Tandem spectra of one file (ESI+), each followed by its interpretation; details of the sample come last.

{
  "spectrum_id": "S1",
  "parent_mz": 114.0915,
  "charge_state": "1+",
  "ions": [[114.0919,100,"C6H12NO+ (precursor)"],[97.0651,3,"C6H9O+ loss of NH3"],[96.0813,7,"C6H10N+ loss of H2O"],[79.0547,13,"C6H7+ loss of H2O + NH3"],[72.0810,4,"C4H10N+ loss of C2H2O"],[69.0704,12,"C5H9+ loss of CH3NO"],[69.0572,2],[67.0544,2,"C5H7+ loss of CH5NO"],[55.0545,4,"C4H7+ loss of C2H5NO"],[55.0180,2,"C3H3O+ loss of C3H9N"]]
}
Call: The ion is C6H12NO+. RT 6.2 min. CE 35.

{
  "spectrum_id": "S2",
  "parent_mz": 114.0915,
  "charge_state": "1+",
  "ions": [[114.0919,100,"C6H12NO+ (precursor)"],[97.0653,3,"C6H9O+ loss of NH3"],[96.0814,8,"C6H10N+ loss of H2O"],[79.0547,14,"C6H7+ loss of H2O + NH3"],[72.0810,5,"C4H10N+ loss of C2H2O"],[69.0703,11,"C5H9+ loss of CH3NO"],[68.0498,2,"C4H6N+ loss of C2H6O"],[55.0545,5,"C4H7+ loss of C2H5NO"],[55.0181,3,"C3H3O+ loss of C3H9N"]]
}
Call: The ion is C6H12NO+. RT 6.1 min. CE 35.

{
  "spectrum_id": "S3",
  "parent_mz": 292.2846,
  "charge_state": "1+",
  "ions": [[160.0609,14],[135.1019,9,"C6H15O3+"],[132.0664,9],[117.0915,12,"C6H13O2+"],[99.1173,3],[86.0604,4],[85.1017,36,"C6H13+"],[71.0860,45,"C5H11+"],[59.0495,100,"C3H7O+"],[57.0703,40,"C4H9+"]]
}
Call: C16H38NO3+; most likely C16H34O3 as [M+NH4]+. No structure assigned. RT 6.3 min. CE 35.

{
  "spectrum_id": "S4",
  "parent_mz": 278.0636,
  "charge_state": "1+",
  "ions": [[225.0168,16,"C6H10O7P+ loss of 2 H2O + NH3"],[127.0396,100,"C6H7O3+"],[109.0289,41,"C6H5O2+"],[103.0759,28,"C5H11O2+"],[98.9847,94,"H4O4P+"],[85.0289,15,"C4H5O2+"],[81.0340,13,"C5H5O+"],[71.0860,14,"C5H11+"],[59.0495,35,"C3H7O+"],[57.0703,12,"C4H9+"]]
}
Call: C6H17NO9P+; most likely C6H13O9P as [M+NH4]+. No structure assigned. Class: Organooxygen compounds. RT 6.4 min. CE 35.
Structure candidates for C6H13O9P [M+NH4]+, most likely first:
- Glucose 6-phosphate, O=P(O)(O)OCC1OC(O)C(O)C(O)C1O, p=46%
- something else, p=54%

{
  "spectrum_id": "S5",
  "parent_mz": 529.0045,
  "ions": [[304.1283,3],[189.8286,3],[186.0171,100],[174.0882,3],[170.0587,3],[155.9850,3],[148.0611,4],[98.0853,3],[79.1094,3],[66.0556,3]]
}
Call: Not annotated. RT 6.1 min. CE 35.

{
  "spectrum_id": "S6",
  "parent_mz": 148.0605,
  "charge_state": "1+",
  "ions": [[131.0538,7],[130.0504,20,"C5H8NO3+ loss of H2O"],[102.0555,9,"C4H8NO2+ loss of CH2O2"],[85.0482,17],[84.0449,100,"C4H6NO+ loss of CH2O2 + H2O"],[56.0499,11,"C3H6N+ loss of C2H4O4"]]
}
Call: glutamic acid, C5H9NO4, [M+H]+, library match (level 2). SMILES NC(CCC(=O)O)C(=O)O. Belongs to Organic acids and derivatives > Carboxylic acids and derivatives. RT 6.3 min. CE 35.

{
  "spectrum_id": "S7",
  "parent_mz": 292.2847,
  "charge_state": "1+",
  "ions": [[149.9771,2],[141.1647,3],[135.1021,9,"C6H15O3+"],[117.0916,15,"C6H13O2+"],[85.1017,44,"C6H13+"],[71.0860,54,"C5H11+"],[71.0495,3],[69.0702,4],[59.0496,100,"C3H7O+"],[57.0703,56,"C4H9+"]]
}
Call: C16H38NO3+; most likely C16H34O3 as [M+NH4]+. No structure assigned. RT 6.1 min. CE 35.

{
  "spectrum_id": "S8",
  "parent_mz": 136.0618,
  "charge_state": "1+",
  "ions": [[136.0623,100,"C5H6N5+ (precursor)"],[122.1024,6],[119.0355,28,"C5H3N4+ loss of NH3"],[116.0280,6],[92.0248,8,"C4H2N3+ loss of CH4N2"]]
}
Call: The ion is C5H6N5+. Class: Imidazopyrimidines. May be an in-source fragment. RT 6.3 min. CE 35.

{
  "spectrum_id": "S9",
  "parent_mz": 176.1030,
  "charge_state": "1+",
  "ions": [[176.1034,4,"C6H14N3O3+ (precursor)"],[159.0770,40,"C6H11N2O3+ loss of NH3"],[116.0709,6,"C5H10NO2+ (piece *CCCC(N)C(=O)O)"],[115.0869,11,"C5H11N2O+ loss of CH3NO2"],[114.0553,6,"C5H8NO2+ loss of CH6N2O"],[113.0715,38,"C5H9N2O+ loss of CH5NO2"],[86.0602,4],[71.0494,4],[70.8849,3],[70.0656,100,"C4H8N+"]]
}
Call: Putatively Citrulline (C6H13N3O3, [M+H]+): NC(=O)NCCCC(N)C(=O)O. Compound class: Organic acids and derivatives / Carboxylic acids and derivatives. RT 6.4 min. CE 35.

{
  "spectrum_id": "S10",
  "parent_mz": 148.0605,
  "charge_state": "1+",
  "ions": [[130.0505,9,"C5H8NO3+ loss of H2O"],[102.0555,12,"C4H8NO2+ loss of CH2O2"],[85.0481,2],[84.0449,100,"C4H6NO+ loss of CH2O2 + H2O"],[56.0499,11,"C3H6N+ loss of C2H4O4"]]
}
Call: [M+H]+ of C5H9NO4: glutamic acid, NC(CCC(=O)O)C(=O)O. Class: Carboxylic acids and derivatives. RT 6.4 min. CE 35.
Structure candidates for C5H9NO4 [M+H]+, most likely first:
- glutamic acid, NC(CCC(=O)O)C(=O)O, p=93%
- something else, p=7%

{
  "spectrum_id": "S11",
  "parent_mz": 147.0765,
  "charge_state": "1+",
  "ions": [[130.0501,20,"C5H8NO3+ loss of NH3"],[84.0449,100,"C4H6NO+ loss of CH5NO2"],[70.0855,6],[56.0498,11,"C3H6N+ loss of C2H5NO3"]]
}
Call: The ion is C5H11N2O3+. May be an in-source fragment. RT 6.5 min. CE 35.

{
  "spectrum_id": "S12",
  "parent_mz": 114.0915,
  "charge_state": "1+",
  "ions": [[114.0919,100,"C6H12NO+ (precursor)"],[97.0651,4,"C6H9O+ loss of NH3"],[96.0811,7,"C6H10N+ loss of H2O"],[79.0547,13,"C6H7+ loss of H2O + NH3"],[72.0811,6,"C4H10N+ loss of C2H2O"],[69.0703,12,"C5H9+ loss of CH3NO"],[67.0546,2,"C5H7+ loss of CH5NO"],[55.0545,5,"C4H7+ loss of C2H5NO"],[55.0181,3,"C3H3O+ loss of C3H9N"],[54.9868,2]]
}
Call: The ion is C6H12NO+. RT 6.0 min. CE 35.

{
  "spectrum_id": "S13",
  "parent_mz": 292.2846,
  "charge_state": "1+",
  "ions": [[135.1020,7,"C6H15O3+"],[117.0916,15,"C6H13O2+"],[99.1171,4],[85.1017,41,"C6H13+"],[71.0859,48,"C5H11+"],[70.0656,4],[69.0702,3],[59.0495,100,"C3H7O+"],[57.0702,49,"C4H9+"],[57.0338,3]]
}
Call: C16H38NO3+; most likely C16H34O3 as [M+NH4]+. No structure assigned. RT 6.4 min. CE 35.

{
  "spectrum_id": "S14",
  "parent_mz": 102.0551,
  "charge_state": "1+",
  "ions": [[84.0447,42,"C4H6NO+ loss of H2O"],[80.0722,23],[72.0343,25],[61.0288,100,"C2H5O2+ loss of C2H3N"],[60.0447,78,"C2H6NO+ loss of C2H2O"],[56.0498,56,"C3H6N+ loss of CH2O2"],[54.9404,20]]
}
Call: The ion is C4H8NO2+. May be an in-source fragment. RT 6.2 min. CE 35.

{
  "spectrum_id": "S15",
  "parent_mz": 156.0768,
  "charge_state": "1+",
  "ions": [[156.0774,12,"C6H10N3O2+ (precursor)"],[110.0718,100,"C5H8N3+ histidine immonium"],[95.0609,10,"C5H7N2+ loss of CH3NO2"],[93.0452,18,"C5H5N2+ loss of CH5NO2"],[83.0608,26,"C4H7N2+ (piece *Cc1cnc[nH]1)"],[82.0530,8],[81.0452,3,"C4H5N2+ (piece *Cc1cnc[nH]1)"],[68.0499,2,"C4H6N+ loss of C2H4N2O2"],[56.0498,5,"C3H6N+"]]
}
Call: Putatively histidine (C6H9N3O2, [M+H]+): NC(Cc1cnc[nH]1)C(=O)O No standard was run, so an isomer is possible. RT 6.4 min. CE 35.

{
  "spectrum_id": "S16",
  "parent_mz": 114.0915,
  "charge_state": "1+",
  "ions": [[114.0919,100,"C6H12NO+ (precursor)"],[97.9033,2],[97.0652,2,"C6H9O+ loss of NH3"],[96.0811,8,"C6H10N+ loss of H2O"],[95.0496,3],[79.0547,16,"C6H7+ loss of H2O + NH3"],[72.0810,4,"C4H10N+ loss of C2H2O"],[69.0703,13,"C5H9+ loss of CH3NO"],[55.0545,8,"C4H7+ loss of C2H5NO"],[55.0182,3,"C3H3O+ loss of C3H9N"]]
}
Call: The ion is C6H12NO+. RT 6.3 min. CE 35.

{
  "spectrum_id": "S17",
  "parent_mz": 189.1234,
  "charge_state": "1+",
  "ions": [[172.0974,3],[148.0611,21],[130.0505,28,"C5H8NO3+ loss of C3H9N"],[102.0555,23,"C4H8NO2+ loss of C4H9NO"],[85.0287,2],[84.0811,2],[84.0449,100,"C4H6NO+"],[72.0812,8,"C4H10N+"],[70.0655,2],[56.0498,7,"C3H6N+"]]
}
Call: C8H17N2O3+; most likely C8H16N2O3 as [M+H]+. No structure assigned. Class: Carboxylic acids and derivatives. RT 6.1 min. CE 35.
Structure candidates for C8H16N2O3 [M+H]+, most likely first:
- N-alpha-acetyllysine, CC(=O)NC(CCCCN)C(=O)O, p=22%
- something else, p=78%

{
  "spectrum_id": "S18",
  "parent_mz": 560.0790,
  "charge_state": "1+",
  "ions": [[524.0600,2],[428.0372,9],[348.0720,39],[348.0480,2],[136.0624,100,"C5H6N5+"],[97.0287,6,"C5H5O2+"]]
}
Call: Adenosine 5'-diphosphoribose, Nc1ncnc2c1ncn2C1OC(COP(=O)(O)OP(=O)(O)OCC(O)C(O)C(O)C=O)C(O)C1O or a close isomer (C15H23N5O14P2, [M+H]+). Class: Purine nucleotides. RT 6.1 min. CE 35.
Structure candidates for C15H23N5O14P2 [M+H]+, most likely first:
- Adenosine 5'-diphosphoribose, Nc1ncnc2c1ncn2C1OC(COP(=O)(O)OP(=O)(O)OCC2OC(O)C(O)C2O)C(O)C1O, p=13%
- something else, p=87%

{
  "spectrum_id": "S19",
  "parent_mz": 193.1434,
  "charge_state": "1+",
  "ions": [[166.8418,4],[158.1447,5],[157.9430,4],[150.8360,5],[80.0592,5],[59.0496,100,"C3H7O+"],[57.0339,5,"C3H5O+"],[53.0743,4]]
}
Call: The ion is C9H21O4+. RT 6.3 min. CE 35.
Structure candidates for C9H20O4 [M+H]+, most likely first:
- 2-[2-(2-hydroxypropoxy)propoxy]propan-1-ol, CC(O)COC(C)COC(C)CO, p=26%
- 1-[2-(2-hydroxypropoxy)propoxy]propan-2-ol, CC(O)COCC(C)OCC(C)O, p=3%
- CC(CO)OCCCOCCCO (in silico), p=3%
- something else, p=68%

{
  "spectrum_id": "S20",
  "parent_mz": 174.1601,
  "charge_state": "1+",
  "ions": [[174.1610,21,"C8H20N3O+ (precursor)"],[157.1342,11,"C8H17N2O+ loss of NH3"],[156.1499,6,"C8H18N3+ loss of H2O"],[114.0554,4],[100.0762,100,"C5H10NO+ loss of C3H10N2"],[84.0447,3],[82.0654,3],[72.0446,7,"C3H6NO+"],[70.0654,9,"C4H8N+"],[58.0656,10,"C3H8N+"]]
}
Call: The ion is C8H20N3O+. Class: Carboxylic acids and derivatives. RT 6.0 min. CE 35.

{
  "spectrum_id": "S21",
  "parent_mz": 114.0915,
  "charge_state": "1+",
  "ions": [[114.0919,100,"C6H12NO+ (precursor)"],[97.0653,3,"C6H9O+ loss of NH3"],[96.0811,6,"C6H10N+ loss of H2O"],[79.0547,14,"C6H7+ loss of H2O + NH3"],[72.0810,2,"C4H10N+ loss of C2H2O"],[69.0703,11,"C5H9+ loss of CH3NO"],[68.0496,2,"C4H6N+ loss of C2H6O"],[67.0547,2,"C5H7+ loss of CH5NO"],[55.0545,7,"C4H7+ loss of C2H5NO"],[55.0180,2,"C3H3O+ loss of C3H9N"]]
}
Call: The ion is C6H12NO+. RT 6.4 min. CE 35.

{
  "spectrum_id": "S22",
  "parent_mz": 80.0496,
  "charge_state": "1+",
  "ions": [[80.0499,100,"C5H6N+ (precursor)"],[53.0830,2],[53.0388,7,"C4H5+ loss of HCN"],[50.0522,2]]
}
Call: The ion is C5H6N+. RT 6.3 min. CE 35.

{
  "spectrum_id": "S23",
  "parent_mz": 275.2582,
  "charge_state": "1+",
  "ions": [[117.0915,4,"C6H13O2+"],[100.0763,2],[85.1017,35,"C6H13+"],[83.0859,2],[71.0860,44,"C5H11+"],[69.0702,3],[59.0496,100,"C3H7O+"],[57.0703,44,"C4H9+"],[57.0338,2],[55.0545,3]]
}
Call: C16H35O3+; most likely C16H34O3 as [M+H]+. No structure assigned. RT 6.4 min. CE 35.
Structure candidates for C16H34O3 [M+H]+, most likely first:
- 1-(1-decoxypropan-2-yloxy)propan-2-ol, CCCCCCCCCCOCC(C)OCC(C)O, p=11%
- CC(C)CCCC(C)CCOCC(C)OCC(C)O (in silico), p=8%
- something else, p=81%

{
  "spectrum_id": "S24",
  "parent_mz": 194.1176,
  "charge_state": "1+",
  "ions": [[194.1184,74,"C11H16NO2+ (precursor)"],[176.8269,4],[148.0974,7],[135.0446,100,"C8H7O2+ loss of C3H9N"],[107.0497,52,"C7H7O+ loss of C4H9NO"],[102.0553,7,"C4H8NO2+ loss of C7H8"],[59.0494,11,"C3H7O+"],[58.0655,31,"C3H8N+"],[56.0497,8,"C3H6N+"]]
}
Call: C11H16NO2+; most likely C11H16NO2 as [M]+. No structure assigned. RT 6.1 min. CE 35.
Structure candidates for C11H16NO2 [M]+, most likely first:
- (4-carboxyphenyl)methyl-trimethylazanium, C[N+](C)(C)Cc1ccc(C(=O)O)cc1, p=56%
- (3-carboxyphenyl)methyl-trimethylazanium, C[N+](C)(C)Cc1cccc(C(=O)O)c1, p=6%
- something else, p=38%

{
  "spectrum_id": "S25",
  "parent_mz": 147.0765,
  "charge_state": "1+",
  "ions": [[130.0505,34,"C5H8NO3+ loss of NH3"],[101.0714,3,"C4H9N2O+ loss of CH2O2"],[84.0450,100,"C4H6NO+ loss of CH5NO2"],[56.0498,5,"C3H6N+ loss of C2H5NO3"]]
}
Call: C5H10N2O3, seen as [M+H]+. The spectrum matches Glutamine, N=C(O)CCC(N)C(=O)O (MSI level 2). RT 6.2 min. CE 35.

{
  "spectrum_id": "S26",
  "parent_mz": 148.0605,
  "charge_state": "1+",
  "ions": [[148.0611,2,"C5H10NO4+ (precursor)"],[130.0504,14,"C5H8NO3+ loss of H2O"],[102.0555,15,"C4H8NO2+ loss of CH2O2"],[85.0482,4],[85.0289,2,"C4H5O2+ loss of CH5NO2"],[84.0450,100,"C4H6NO+ loss of CH2O2 + H2O"],[56.0499,5,"C3H6N+ loss of C2H4O4"]]
}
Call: C5H9NO4, seen as [M+H]+. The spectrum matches glutamic acid, NC(CCC(=O)O)C(=O)O (MSI level 2). RT 6.2 min. CE 35.

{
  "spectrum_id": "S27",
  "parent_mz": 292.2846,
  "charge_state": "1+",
  "ions": [[206.9189,2],[135.1020,7,"C6H15O3+"],[132.0661,3],[117.0916,14,"C6H13O2+"],[97.1014,2],[85.1017,43,"C6H13+"],[71.0860,49,"C5H11+"],[59.0496,100,"C3H7O+"],[57.0703,50,"C4H9+"],[57.0338,2]]
}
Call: C16H38NO3+; most likely C16H34O3 as [M+NH4]+. No structure assigned. RT 6.2 min. CE 35.

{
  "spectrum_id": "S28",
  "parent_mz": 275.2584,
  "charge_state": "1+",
  "ions": [[117.0913,4],[85.1017,32,"C6H13+"],[71.0860,38,"C5H11+"],[69.0701,2],[59.0495,100,"C3H7O+"],[57.0703,47,"C4H9+"],[57.0339,2]]
}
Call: C16H35O3+; most likely C16H34O3 as [M+H]+. No structure assigned. RT 6.5 min. CE 35.
Structure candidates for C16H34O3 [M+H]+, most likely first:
- 1-(1-decoxypropan-2-yloxy)propan-2-ol, CCCCCCCCCCOCC(C)OCC(C)O, p=11%
- CC(C)CCCC(C)CCOCC(C)OCC(C)O (in silico), p=8%
- something else, p=81%

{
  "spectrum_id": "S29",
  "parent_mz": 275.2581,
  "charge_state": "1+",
  "ions": [[164.0934,4],[130.0502,4],[117.0916,6,"C6H13O2+"],[85.1017,34,"C6H13+"],[84.0448,8],[83.0607,4],[71.0860,44,"C5H11+"],[59.0495,100,"C3H7O+"],[57.0703,46,"C4H9+"],[57.0339,3]]
}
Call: C16H35O3+; most likely C16H34O3 as [M+H]+. No structure assigned. RT 6.1 min. CE 35.
Structure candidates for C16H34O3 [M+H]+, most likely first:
- 1-(1-decoxypropan-2-yloxy)propan-2-ol, CCCCCCCCCCOCC(C)OCC(C)O, p=11%
- CC(C)CCCC(C)CCOCC(C)OCC(C)O (in silico), p=8%
- something else, p=81%

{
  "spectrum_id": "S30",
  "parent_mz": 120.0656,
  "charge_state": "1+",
  "ions": [[120.0660,7,"C4H10NO3+ (precursor)"],[110.9833,4],[102.0553,15,"C4H8NO2+ loss of H2O"],[74.0605,100,"C3H8NO+ loss of CH2O2"],[74.0236,6,"C2H4NO2+ loss of C2H6O"],[56.0499,91,"C3H6N+ loss of CH2O2 + H2O"],[54.9457,4]]
}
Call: C4H10NO3+; most likely C4H9NO3 as [M+H]+. No structure assigned. Class: Carboxylic acids and derivatives. RT 6.2 min. CE 35.
Structure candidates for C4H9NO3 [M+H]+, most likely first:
- threonine, CC(O)C(N)C(=O)O, p=16%
- something else, p=84%

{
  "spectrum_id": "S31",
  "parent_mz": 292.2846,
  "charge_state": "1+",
  "ions": [[163.0719,5],[135.1020,8,"C6H15O3+"],[117.0917,13,"C6H13O2+"],[85.1016,48,"C6H13+"],[84.0447,4],[71.0860,48,"C5H11+"],[60.0447,7],[59.0495,100,"C3H7O+"],[57.0703,45,"C4H9+"],[57.0337,4]]
}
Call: C16H38NO3+; most likely C16H34O3 as [M+NH4]+. No structure assigned. RT 6.3 min. CE 35.

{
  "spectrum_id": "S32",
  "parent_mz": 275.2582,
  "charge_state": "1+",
  "ions": [[257.1255,3],[164.0937,5],[138.0554,4],[117.0913,4,"C6H13O2+"],[85.1017,35,"C6H13+"],[84.0448,6],[71.0860,43,"C5H11+"],[69.0702,4],[59.0495,100,"C3H7O+"],[57.0703,47,"C4H9+"]]
}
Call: C16H35O3+; most likely C16H34O3 as [M+H]+. No structure assigned. RT 6.0 min. CE 35.
Structure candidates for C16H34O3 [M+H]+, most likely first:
- 1-(1-decoxypropan-2-yloxy)propan-2-ol, CCCCCCCCCCOCC(C)OCC(C)O, p=11%
- CC(C)CCCC(C)CCOCC(C)OCC(C)O (in silico), p=8%
- something else, p=81%

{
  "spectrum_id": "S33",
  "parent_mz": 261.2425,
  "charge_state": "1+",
  "ions": [[243.1100,5],[193.2112,3],[157.0616,4],[103.0759,32,"C5H11O2+"],[85.1016,21,"C6H13+"],[84.0448,9],[83.0607,5],[71.0859,31,"C5H11+"],[59.0495,100,"C3H7O+"],[57.0702,31,"C4H9+"]]
}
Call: C15H33O3+; most likely C15H32O3 as [M+H]+. No structure assigned. Class: Organooxygen compounds. RT 6.1 min. CE 35.
Structure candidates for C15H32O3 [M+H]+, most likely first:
- 1-[2-(2-methoxyethoxy)ethoxy]decane, CCCCCCCCCCOCCOCCOC, p=45%
- something else, p=55%

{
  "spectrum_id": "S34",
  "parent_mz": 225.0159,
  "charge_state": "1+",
  "ions": [[127.0398,100,"C6H7O3+ loss of H3PO4"],[123.0075,9],[109.0289,41,"C6H5O2+"],[99.0445,18,"C5H7O2+"],[98.9848,23,"H4O4P+"],[81.0340,27,"C5H5O+"],[69.0338,48,"C4H5O+"]]
}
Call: The ion is C6H10O7P+. RT 6.5 min. CE 35.

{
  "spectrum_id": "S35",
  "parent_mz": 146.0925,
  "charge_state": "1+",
  "ions": [[146.0930,80,"C5H12N3O2+ (precursor)"],[128.0824,11,"C5H10N3O+ loss of H2O"],[111.1070,6],[111.0557,7,"C5H7N2O+ loss of H2O + NH3"],[104.0711,14,"C4H10NO2+ loss of CH2N2"],[87.0445,100,"C4H7O2+ (piece *CCCC(=O)O)"],[86.0605,72,"C4H8NO+ loss of CH4N2O"],[84.0447,11],[69.0338,14,"C4H5O+ loss of CH7N3O"],[60.0558,18]]
}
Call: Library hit: 4-guanidinobutanoic acid; C5H11N3O2; [M+H]+; C(CCN=C(N)N)C(=O)O. RT 6.3 min. CE 35.

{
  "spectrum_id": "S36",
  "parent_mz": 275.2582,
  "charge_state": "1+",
  "ions": [[175.1193,6],[117.0913,5,"C6H13O2+"],[112.0874,3],[85.1017,48,"C6H13+"],[72.0811,3],[71.0860,60,"C5H11+"],[70.0656,9],[69.0701,5,"C5H9+"],[59.0495,100,"C3H7O+"],[57.0703,36,"C4H9+"]]
}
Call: C16H35O3+; most likely C16H34O3 as [M+H]+. No structure assigned. RT 6.3 min. CE 35.
Structure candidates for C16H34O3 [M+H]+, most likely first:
- 1-(1-decoxypropan-2-yloxy)propan-2-ol, CCCCCCCCCCOCC(C)OCC(C)O, p=11%
- CC(C)CCCC(C)CCOCC(C)OCC(C)O (in silico), p=8%
- something else, p=81%

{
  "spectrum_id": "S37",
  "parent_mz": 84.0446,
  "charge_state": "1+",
  "ions": [[84.0449,100,"C4H6NO+ (precursor)"],[81.9418,9],[56.0499,67,"C3H6N+ loss of CO"]]
}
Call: The ion is C4H6NO+. May be an in-source fragment. RT 6.2 min. CE 35.

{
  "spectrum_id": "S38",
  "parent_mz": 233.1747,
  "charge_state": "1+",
  "ions": [[188.1156,7],[173.0927,7],[172.8430,8],[136.0809,8],[118.1484,8],[81.0702,9,"C6H9+"],[72.0808,8],[59.0496,37,"C3H7O+"],[57.0339,100,"C3H5O+"]]
}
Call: The ion is C12H25O4+. RT 6.1 min. CE 35.
Structure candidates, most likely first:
- C=CCOCC(C)OCC(C)OCC(C)O as [M+H]+, p=5%
- Tetrapropylene glycol, CC(O)COC(C)COC(C)COC(C)CO as [M+H-H2O]+, p=5%
- something else, p=90%

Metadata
Species: Vibrio cholerae
Acquired on: Thermo Fusion Orbitrap
Sample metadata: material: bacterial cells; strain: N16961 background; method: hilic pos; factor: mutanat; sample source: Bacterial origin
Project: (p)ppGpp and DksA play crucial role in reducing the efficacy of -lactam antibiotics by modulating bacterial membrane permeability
